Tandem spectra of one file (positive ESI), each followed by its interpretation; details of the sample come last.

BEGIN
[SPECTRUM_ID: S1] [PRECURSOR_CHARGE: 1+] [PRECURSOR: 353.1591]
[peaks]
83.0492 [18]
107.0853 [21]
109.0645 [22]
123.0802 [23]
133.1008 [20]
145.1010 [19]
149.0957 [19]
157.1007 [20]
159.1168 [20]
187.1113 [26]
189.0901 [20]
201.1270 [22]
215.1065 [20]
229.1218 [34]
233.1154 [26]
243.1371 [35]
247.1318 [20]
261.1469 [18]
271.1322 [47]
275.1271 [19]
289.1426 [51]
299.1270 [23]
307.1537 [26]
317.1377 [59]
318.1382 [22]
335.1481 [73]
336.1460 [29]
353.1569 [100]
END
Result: Composition C18H25O7+; not identified further. Confidence 1.00. tR 5.0 min.
Peaks: 83.0492: C5H7O+; 107.0853: C8H11+; 109.0645: C7H9O+; 123.0802: C8H11O+; 149.0957: C10H13O+; 157.1007: C12H13+; 159.1168: C12H15+; 187.1113: C13H15O+; 189.0901: C12H13O2+; 201.1270: C14H17O+; 215.1065: C14H15O2+; 229.1218: C15H17O2+; 243.1371: C16H19O2+; 247.1318: C15H19O3+; 271.1322: C17H19O3+ (CH6O4 lost); 275.1271: C16H19O4+ (C2H6O3 lost); 289.1426: C17H21O4+ (CH2O2 + H2O lost); 299.1270: C18H19O4+ (3 H2O lost); 307.1537: C17H23O5+ (CH2O2 lost); 317.1377: C18H21O5+ (2 H2O lost); 335.1481: C18H23O6+ (H2O lost); 353.1569: C18H25O7+ precursor

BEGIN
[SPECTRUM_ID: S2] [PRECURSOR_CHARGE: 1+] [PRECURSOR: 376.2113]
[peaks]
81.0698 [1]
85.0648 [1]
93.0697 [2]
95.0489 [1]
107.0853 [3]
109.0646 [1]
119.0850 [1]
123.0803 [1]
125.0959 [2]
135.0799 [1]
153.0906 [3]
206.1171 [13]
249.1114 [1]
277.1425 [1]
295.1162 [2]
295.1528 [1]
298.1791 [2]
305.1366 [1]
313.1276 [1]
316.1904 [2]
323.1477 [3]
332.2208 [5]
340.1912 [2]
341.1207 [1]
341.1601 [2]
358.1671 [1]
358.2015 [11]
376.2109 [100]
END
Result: Composition C21H30NO5+; not identified further. Confidence 1.00. tR 5.0 min.
Peaks: 81.0698: C6H9+; 85.0648: C5H9O+; 93.0697: C7H9+; 95.0489: C6H7O+; 107.0853: C8H11+; 109.0646: C7H9O+; 119.0850: C9H11+; 123.0803: C8H11O+; 125.0959: C8H13O+; 135.0799: C9H11O+; 153.0906: C9H13O2+; 206.1171: C12H16NO2+; 249.1114: C14H17O4+; 277.1425: C16H21O4+ (C5H9NO lost); 295.1528: C16H23O5+ (C5H7N lost); 298.1791: C19H24NO2+ (C2H6O3 lost); 305.1366: C17H21O5+ (C4H9N lost); 316.1904: C19H26NO3+ (C2H4O2 lost); 332.2208: C20H30NO3+ (CO2 lost); 340.1912: C21H26NO3+ (2 H2O lost); 358.2015: C21H28NO4+ (H2O lost); 376.2109: C21H30NO5+ precursor

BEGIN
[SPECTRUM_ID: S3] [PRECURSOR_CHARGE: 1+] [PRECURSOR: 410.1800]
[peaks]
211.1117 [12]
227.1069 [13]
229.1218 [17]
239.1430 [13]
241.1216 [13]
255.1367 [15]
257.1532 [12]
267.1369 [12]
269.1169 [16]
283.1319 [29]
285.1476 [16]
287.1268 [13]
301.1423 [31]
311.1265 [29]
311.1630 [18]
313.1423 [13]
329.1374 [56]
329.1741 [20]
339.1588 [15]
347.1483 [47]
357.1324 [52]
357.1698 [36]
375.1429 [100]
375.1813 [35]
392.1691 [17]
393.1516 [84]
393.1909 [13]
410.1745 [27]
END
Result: Ion C20H28NO8+, likely [M+NH4]+ of C20H24O8; structure open. Confidence 0.94. tR 5.0 min.
Peaks: 211.1117: C15H15O+; 227.1069: C15H15O2+; 229.1218: C15H17O2+; 239.1430: C17H19O+; 241.1216: C16H17O2+; 255.1367: C17H19O2+; 257.1532: C17H21O2+; 267.1369: C18H19O2+; 269.1169: C17H17O3+; 283.1319: C18H19O3+; 285.1476: C18H21O3+; 287.1268: C17H19O4+; 301.1423: C18H21O4+; 311.1265: C19H19O4+ (CH9NO4 lost); 313.1423: C19H21O4+ (CH7NO4 lost); 329.1374: C19H21O5+ (CH7NO3 lost); 347.1483: C19H23O6+ (CH5NO2 lost); 357.1324: C20H21O6+ (2 H2O + NH3 lost); 375.1429: C20H23O7+ (H2O + NH3 lost); 392.1691: C20H26NO7+ (H2O lost)

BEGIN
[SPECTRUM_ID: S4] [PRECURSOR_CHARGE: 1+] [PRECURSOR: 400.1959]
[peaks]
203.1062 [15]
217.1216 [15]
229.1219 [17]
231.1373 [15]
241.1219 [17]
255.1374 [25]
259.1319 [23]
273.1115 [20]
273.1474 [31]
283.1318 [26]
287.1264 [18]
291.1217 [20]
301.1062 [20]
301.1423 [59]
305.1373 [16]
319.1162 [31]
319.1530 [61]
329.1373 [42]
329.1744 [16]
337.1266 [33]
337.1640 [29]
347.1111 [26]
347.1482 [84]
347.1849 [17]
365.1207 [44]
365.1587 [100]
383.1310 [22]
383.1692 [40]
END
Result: Ion C19H30NO8+, likely [M+NH4]+ of C19H26O8; structure open. Confidence 0.99. tR 4.9 min.
Peaks: 203.1062: C13H15O2+; 217.1216: C14H17O2+; 231.1373: C15H19O2+; 241.1219: C16H17O2+; 255.1374: C17H19O2+; 259.1319: C16H19O3+; 273.1115: C16H17O4+; 273.1474: C17H21O3+; 283.1318: C18H19O3+; 287.1264: C17H19O4+; 291.1217: C16H19O5+; 301.1062: C17H17O5+ (C2H13NO3 lost); 301.1423: C18H21O4+ (CH9NO4 lost); 305.1373: C17H21O5+ (C2H9NO3 lost); 319.1162: C17H19O6+ (C2H11NO2 lost); 319.1530: C18H23O5+ (CH7NO3 lost); 329.1373: C19H21O5+ (H9NO3 lost); 337.1266: C17H21O7+ (C2H9NO lost); 337.1640: C18H25O6+ (CH5NO2 lost); 347.1482: C19H23O6+ (2 H2O + NH3 lost); 365.1587: C19H25O7+ (H2O + NH3 lost); 383.1692: C19H27O8+ (NH3 lost)

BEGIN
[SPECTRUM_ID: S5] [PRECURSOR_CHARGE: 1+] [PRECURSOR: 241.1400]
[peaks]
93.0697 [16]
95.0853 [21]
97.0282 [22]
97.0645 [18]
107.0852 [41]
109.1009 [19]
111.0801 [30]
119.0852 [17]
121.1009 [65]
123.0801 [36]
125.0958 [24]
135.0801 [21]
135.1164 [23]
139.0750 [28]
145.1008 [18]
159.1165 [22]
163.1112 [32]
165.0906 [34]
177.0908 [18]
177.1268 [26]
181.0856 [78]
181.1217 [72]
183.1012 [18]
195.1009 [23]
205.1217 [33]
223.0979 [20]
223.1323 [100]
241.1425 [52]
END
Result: Composition C13H21O4+; not identified further. Confidence 0.91. tR 4.9 min.
Peaks: 93.0697: C7H9+; 95.0853: C7H11+; 97.0282: C5H5O2+; 97.0645: C6H9O+; 107.0852: C8H11+; 109.1009: C8H13+; 111.0801: C7H11O+; 119.0852: C9H11+; 123.0801: C8H11O+; 125.0958: C8H13O+; 135.0801: C9H11O+; 135.1164: C10H15+; 139.0750: C8H11O2+; 159.1165: C12H15+ (CH6O4 lost); 163.1112: C11H15O+ (C2H6O3 lost); 165.0906: C10H13O2+ (C3H8O2 lost); 177.0908: C11H13O2+ (C2H8O2 lost); 177.1268: C12H17O+ (CH2O2 + H2O lost); 181.0856: C10H13O3+ (C3H8O lost); 181.1217: C11H17O2+ (C2H4O2 lost); 183.1012: C10H15O3+ (C3H6O lost); 195.1009: C11H15O3+ (C2H6O lost); 205.1217: C13H17O2+ (2 H2O lost); 223.1323: C13H19O3+ (H2O lost); 241.1425: C13H21O4+ precursor

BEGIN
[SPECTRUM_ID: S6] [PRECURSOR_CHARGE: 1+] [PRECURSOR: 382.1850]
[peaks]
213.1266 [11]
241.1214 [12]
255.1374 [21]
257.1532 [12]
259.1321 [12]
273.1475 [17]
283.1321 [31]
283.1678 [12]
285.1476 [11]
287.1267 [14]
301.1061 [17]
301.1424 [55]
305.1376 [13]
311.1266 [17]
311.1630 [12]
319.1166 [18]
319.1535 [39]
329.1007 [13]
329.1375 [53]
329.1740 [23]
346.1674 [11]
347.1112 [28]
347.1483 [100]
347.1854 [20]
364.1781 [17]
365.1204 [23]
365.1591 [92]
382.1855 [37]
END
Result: Composition C19H28NO7+; not identified further. Confidence 1.00. tR 5.0 min.
Peaks: 213.1266: C15H17O+; 241.1214: C16H17O2+; 255.1374: C17H19O2+; 257.1532: C17H21O2+; 259.1321: C16H19O3+; 273.1475: C17H21O3+; 283.1321: C18H19O3+ (CH9NO4 lost); 285.1476: C18H21O3+ (CH7NO4 lost); 287.1267: C17H19O4+ (C2H9NO3 lost); 301.1061: C17H17O5+ (C2H11NO2 lost); 301.1424: C18H21O4+ (CH7NO3 lost); 305.1376: C17H21O5+ (C2H7NO2 lost); 311.1266: C19H19O4+ (H9NO3 lost); 319.1166: C17H19O6+ (C2H9NO lost); 319.1535: C18H23O5+ (CH5NO2 lost); 329.1375: C19H21O5+ (2 H2O + NH3 lost); 347.1483: C19H23O6+ (H2O + NH3 lost); 365.1591: C19H25O7+ (NH3 lost); 382.1855: C19H28NO7+ precursor

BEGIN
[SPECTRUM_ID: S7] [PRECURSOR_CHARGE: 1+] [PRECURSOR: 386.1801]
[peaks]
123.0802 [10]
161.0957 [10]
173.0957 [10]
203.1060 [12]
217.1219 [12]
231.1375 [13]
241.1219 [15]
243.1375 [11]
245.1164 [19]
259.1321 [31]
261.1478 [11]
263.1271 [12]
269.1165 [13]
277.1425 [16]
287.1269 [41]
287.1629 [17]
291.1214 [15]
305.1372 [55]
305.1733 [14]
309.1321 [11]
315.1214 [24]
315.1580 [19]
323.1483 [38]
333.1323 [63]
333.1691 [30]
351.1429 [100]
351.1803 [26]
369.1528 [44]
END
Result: Ion C18H28NO8+, likely [M+NH4]+ of C18H24O8; structure open. Confidence 0.99. tR 5.0 min.
Peaks: 123.0802: C8H11O+; 161.0957: C11H13O+; 173.0957: C12H13O+; 203.1060: C13H15O2+; 217.1219: C14H17O2+; 231.1375: C15H19O2+; 241.1219: C16H17O2+; 243.1375: C16H19O2+; 245.1164: C15H17O3+; 259.1321: C16H19O3+; 261.1478: C16H21O3+; 263.1271: C15H19O4+; 269.1165: C17H17O3+; 277.1425: C16H21O4+; 287.1269: C17H19O4+ (CH9NO4 lost); 291.1214: C16H19O5+ (C2H9NO3 lost); 305.1372: C17H21O5+ (CH7NO3 lost); 309.1321: C16H21O6+ (C2H7NO2 lost); 315.1214: C18H19O5+ (H9NO3 lost); 323.1483: C17H23O6+ (CH5NO2 lost); 333.1323: C18H21O6+ (2 H2O + NH3 lost); 351.1429: C18H23O7+ (H2O + NH3 lost); 369.1528: C18H25O8+ (NH3 lost)

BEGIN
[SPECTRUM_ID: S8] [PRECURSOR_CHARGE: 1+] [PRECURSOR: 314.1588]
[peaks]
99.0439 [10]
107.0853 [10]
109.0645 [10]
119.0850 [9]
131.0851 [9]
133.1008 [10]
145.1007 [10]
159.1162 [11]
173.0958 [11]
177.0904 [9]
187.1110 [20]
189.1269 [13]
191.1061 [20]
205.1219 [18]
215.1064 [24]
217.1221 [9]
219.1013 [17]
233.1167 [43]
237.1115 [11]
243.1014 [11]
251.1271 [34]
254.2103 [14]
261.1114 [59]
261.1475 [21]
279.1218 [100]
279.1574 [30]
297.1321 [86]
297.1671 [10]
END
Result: Composition C15H24NO6+; not identified further. Confidence 1.00. tR 5.0 min.
Peaks: 99.0439: C5H7O2+; 107.0853: C8H11+; 109.0645: C7H9O+; 119.0850: C9H11+; 131.0851: C10H11+; 159.1162: C12H15+; 173.0958: C12H13O+; 177.0904: C11H13O2+; 187.1110: C13H15O+; 189.1269: C13H17O+; 191.1061: C12H15O2+; 205.1219: C13H17O2+; 215.1064: C14H15O2+ (CH9NO4 lost); 217.1221: C14H17O2+ (CH7NO4 lost); 219.1013: C13H15O3+ (C2H9NO3 lost); 233.1167: C14H17O3+ (CH7NO3 lost); 237.1115: C13H17O4+ (C2H7NO2 lost); 243.1014: C15H15O3+ (H9NO3 lost); 251.1271: C14H19O4+ (CH5NO2 lost); 261.1114: C15H17O4+ (2 H2O + NH3 lost); 279.1218: C15H19O5+ (H2O + NH3 lost); 297.1321: C15H21O6+ (NH3 lost)
